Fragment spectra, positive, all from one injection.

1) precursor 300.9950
102.0304 <35>
108.0036 <78>
165.9784 <898> C7H4NS2+
166.9843 <133>
167.9742 <62>
168.9808 <39>
224.0380 <39>
267.0037 <72>
268.0127 <59>
300.9927 <999> C14H9N2S3+ (precursor)
Ion C14H9N2S3+, likely [M+H]+ of C14H8N2S3; structure open. Estimated probability 0.90. It comes off at 585 s.
Ranked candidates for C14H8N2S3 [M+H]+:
  2-(1,3-benzothiazol-2-ylsulfanyl)-1,3-benzothiazole, c1ccc2sc(Sc3nc4ccccc4s3)nc2c1, p=35%
  1-isothiocyanato-4-(4-isothiocyanatophenyl)sulfanylbenzene, S=C=Nc1ccc(Sc2ccc(N=C=S)cc2)cc1, p=6%
  something else, p=59%

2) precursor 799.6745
151.1316 <79>
184.0732 <999>
185.0753 <122>
270.9857 <78>
283.9963 <85>
304.9830 <75>
310.3027 <73>
343.2939 <83> C19H39N2O3+
730.4764 <74>
797.5425 <115>
Fragments are those of a sphingomyelin. Mass fits SM 41:2;O2, C46H91N2O6P, as [M+H]+. It comes off at 770 s.

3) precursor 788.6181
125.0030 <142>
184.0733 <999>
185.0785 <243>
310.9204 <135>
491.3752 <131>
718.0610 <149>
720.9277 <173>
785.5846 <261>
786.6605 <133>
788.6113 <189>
Level 3: PC 36:1 | C44H86NO8P | [M+H]+. Sum composition; the individual chains are not resolved. It comes off at 710 s.

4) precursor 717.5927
124.1189 <102>
184.0727 <999> C5H15NO4P+
324.2548 <90> C19H34NO3+
378.2882 <103>
513.2337 <107>
576.5276 <113>
600.2366 <98>
604.3881 <90>
702.3671 <120>
715.5350 <102>
Level 3: SM 35:1;O2 | C40H81N2O6P | [M+H]+. It comes off at 749 s.

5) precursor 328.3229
97.0686 <93>
100.0767 <146> C5H10NO+
135.1145 <95>
142.9800 <90>
154.9006 <88>
230.2534 <103>
310.3099 <999> C20H40NO+ (H2O lost)
311.3208 <157>
319.0863 <98>
328.3192 <504> C20H42NO2+ (precursor)
The ion is C20H42NO2+. Estimated probability 0.93. It comes off at 558 s.

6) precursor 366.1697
130.1602 <107> C8H20N+
143.1190 <129> C7H15N2O+
194.0082 <156> C9H8NS2+
195.0091 <85>
199.1807 <999> C11H23N2O+
200.1815 <201>
237.0140 <391> C10H9N2OS2+
238.0227 <74>
239.0184 <78>
264.2655 <78>
Ion C18H28N3OS2+, likely [M+H]+ of C18H27N3OS2; structure open. Likely class: Benzothiazoles. Estimated probability 0.92. It comes off at 571 s.

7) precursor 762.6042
182.8952 <141>
184.0732 <999>
222.0386 <181>
378.2845 <212>
396.9772 <141>
423.2835 <150> C21H44O6P+
435.2041 <127>
623.5706 <129>
760.5862 <343>
762.6011 <362> C42H85NO8P+ (precursor)
PC 34:0, C42H84NO8P, [M+H]+; phosphatidylcholine by its class-specific fragments. It comes off at 748 s.

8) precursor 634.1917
499.1609 <203>
557.1628 <280>
558.1562 <205>
568.1238 <181>
614.1169 <183>
616.1808 <999> C28H33ClF2NO10+ (H2O lost)
617.1746 <440>
618.1728 <233>
630.1087 <246>
632.1671 <233>
Formula C28H34ClF2NO11 ([M+H]+), rings plus double bonds: 11. No structure assigned. It comes off at 469 s.

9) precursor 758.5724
112.0742 <58> C6H10NO+
124.9976 <64>
184.0741 <999>
615.5716 <59> C41H75O3+
626.8498 <60>
675.4879 <57> C37H72O8P+ (C5H9N lost)
703.5699 <98> C40H80O7P+ (C2HNO lost)
730.4650 <68>
756.5495 <84>
758.5672 <219> C42H81NO8P+ (precursor)
Level 3: PC 34:2 | C42H80NO8P | [M+H]+. It comes off at 771 s.

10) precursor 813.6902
184.0731 <999>
185.0751 <181>
313.1629 <147>
327.1279 <135>
491.3304 <154>
754.7982 <131>
766.6380 <138> C46H89NO5P+ (CH5NO lost)
774.5824 <140>
811.6891 <186>
813.6783 <266> C47H94N2O6P+ (precursor)
SM 42:2;O2, C47H93N2O6P, [M+H]+; sphingomyelin by its class-specific fragments. Only the total of carbons and double bonds is known. It comes off at 589 s.

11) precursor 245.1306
98.0596 <98> C5H8NO+
103.0542 <82> C8H7+
107.0582 <40>
120.0814 <360> C8H10N+
153.0671 <114> C7H9N2O2+ (C7H8 lost)
154.0736 <394>
155.0756 <46>
172.1111 <87> C12H14N+ (C2H3NO2 lost)
217.1323 <52> C13H17N2O+ (CO lost)
245.1278 <999> C14H17N2O2+ (precursor)
The ion is C14H17N2O2+. Likely class: Carboxylic acids and derivatives. Estimated probability 0.98. It comes off at 226 s.
Ranked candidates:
  cyclo(L-Phe-D-Pro), O=C1NC(Cc2ccccc2)C(=O)N2CCCC12 as [M+H]+, p=24%
  Prolylyphenylalanine, O=C(O)C(Cc1ccccc1)NC(=O)C1CCCN1 as [M+H-H2O]+, p=4%
  something else, p=72%

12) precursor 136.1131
106.0648 <165> C7H8N+ (C2H6 lost)
118.0685 <87>
120.0822 <245> C8H10N+ (CH4 lost)
121.0880 <564>
122.0969 <119> C8H12N+ (CH2 lost)
126.0421 <54>
133.9443 <67>
134.0974 <186>
136.1117 <999> C9H14N+ (precursor)
The ion is C9H14N+. Likely class: Pyridines and derivatives. Estimated probability 1.00. It comes off at 652 s.

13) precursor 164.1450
120.0807 <59> C8H10N+ (C3H8 lost)
126.9642 <30>
132.0838 <35>
134.0961 <213> C9H12N+ (C2H6 lost)
135.1042 <384>
136.1077 <71>
147.0921 <32>
148.1115 <97> C10H14N+ (CH4 lost)
149.1182 <92>
164.1432 <999> C11H18N+ (precursor)
Ion C11H18N+, likely [M+H]+ of C11H17N; structure open. Likely class: Pyridines and derivatives. Estimated probability 0.97. It comes off at 824 s.

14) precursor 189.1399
117.9604 <103>
118.9481 <95>
134.0974 <633> C9H12N+ (C3H5N lost)
135.0892 <118>
148.1114 <205> C10H14N+ (C2H3N lost)
149.1201 <838>
150.1248 <130>
160.1138 <100>
187.1236 <88>
189.1373 <999> C12H17N2+ (precursor)
The ion is C12H17N2+. Estimated probability 0.99. It comes off at 812 s.

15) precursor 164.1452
91.0550 <91> C7H7+ (C4H11N lost)
93.0715 <81> C7H9+ (C4H9N lost)
120.0820 <73> C8H10N+ (C3H8 lost)
128.9611 <80>
134.0957 <231> C9H12N+ (C2H6 lost)
135.1042 <409>
136.1071 <107>
146.1001 <115>
149.1180 <261>
164.1426 <999> C11H18N+ (precursor)
Ion C11H18N+, likely [M+H]+ of C11H17N; structure open. Estimated probability 0.95. It comes off at 762 s.

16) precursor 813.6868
98.9799 <122>
104.1054 <158> C5H14NO+
184.0735 <999>
185.0731 <137>
186.0765 <124>
288.9142 <120>
389.9582 <169>
634.1940 <128>
664.2589 <130>
677.9830 <124>
Lipid: SM 42:2;O2 (C47H93N2O6P, [M+H]+). Sum composition; the individual chains are not resolved. It comes off at 614 s.

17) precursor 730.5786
150.1280 <198> C10H16N+
184.0731 <522>
589.5536 <999> C39H73O3+
590.5562 <374>
591.5678 <267>
686.4296 <243>
727.4761 <291>
727.5432 <329>
728.7053 <207>
730.5680 <735> C41H81NO7P+ (precursor)
The ion is C41H81NO7P+. Likely class: Glycerophospholipids. Estimated probability 0.93. It comes off at 815 s.

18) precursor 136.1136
91.0645 <47>
93.0561 <40>
108.0800 <59> C7H10N+ (C2H4 lost)
119.0718 <39>
120.0813 <129> C8H10N+ (CH4 lost)
121.0896 <541>
122.0897 <83>
132.0028 <42>
134.0971 <113>
136.1123 <999> C9H14N+ (precursor)
The ion is C9H14N+. Likely class: Pyridines and derivatives. Estimated probability 1.00. It comes off at 747 s.

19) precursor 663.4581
383.1456 <186>
439.2035 <479> C26H32O4P+
440.2043 <307>
495.2658 <999> C30H40O4P+
496.2669 <450>
607.3932 <615> C38H56O4P+ (C4H8 lost)
608.4003 <230>
660.4395 <196>
660.6479 <208>
663.4520 <989> C42H64O4P+ (precursor)
The ion is C42H64O4P+. Likely class: Organic phosphoric acids and derivatives. Estimated probability 0.98. It comes off at 801 s.
Ranked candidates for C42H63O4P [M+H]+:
  Tris(2,4-di-tert-butylphenyl)phosphate, CC(C)(C)c1ccc(OP(=O)(Oc2ccc(C(C)(C)C)cc2C(C)(C)C)Oc2ccc(C(C)(C)C)cc2C(C)(C)C)c(C(C)(C)C)c1, p=13%
  something else, p=87%

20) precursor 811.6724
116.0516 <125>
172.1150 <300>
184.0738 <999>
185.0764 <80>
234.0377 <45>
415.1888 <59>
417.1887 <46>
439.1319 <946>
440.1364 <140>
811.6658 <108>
[M+H]+ of SM 42:3;O2, C47H91N2O6P (rule-based lipid annotation). Only the total of carbons and double bonds is known. It comes off at 757 s.

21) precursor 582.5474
200.9490 <68>
282.2804 <999> C18H36NO+
282.3489 <75>
283.2830 <206>
300.2873 <318> C18H38NO2+
301.2971 <112>
441.3076 <68>
564.5386 <247> C36H70NO3+ (H2O lost)
565.5375 <154>
566.5363 <88>
Ion C36H72NO4+, likely [M+H]+ of C36H71NO4; structure open. Estimated probability 0.90. It comes off at 737 s.

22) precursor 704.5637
184.0744 <999>
185.0797 <94>
383.2178 <135>
404.2908 <84> C21H43NO4P+
495.1454 <81>
561.5284 <98> C37H69O3+
563.5287 <270>
564.5352 <120> C36H70NO3+
588.4568 <95> C36H63NO3P+
702.5292 <93>
Level 3: PC O-31:1 | C39H78NO7P | [M+H]+. It comes off at 728 s.

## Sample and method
Source given for the study: mixed oral bacterial isolates
Instrument: maXis
Preparation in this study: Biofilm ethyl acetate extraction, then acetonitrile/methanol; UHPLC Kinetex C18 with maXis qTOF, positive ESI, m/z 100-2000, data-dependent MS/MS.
Material: biofilm extract
Project: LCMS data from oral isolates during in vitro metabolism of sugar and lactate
Tags: oral bacteria
Repository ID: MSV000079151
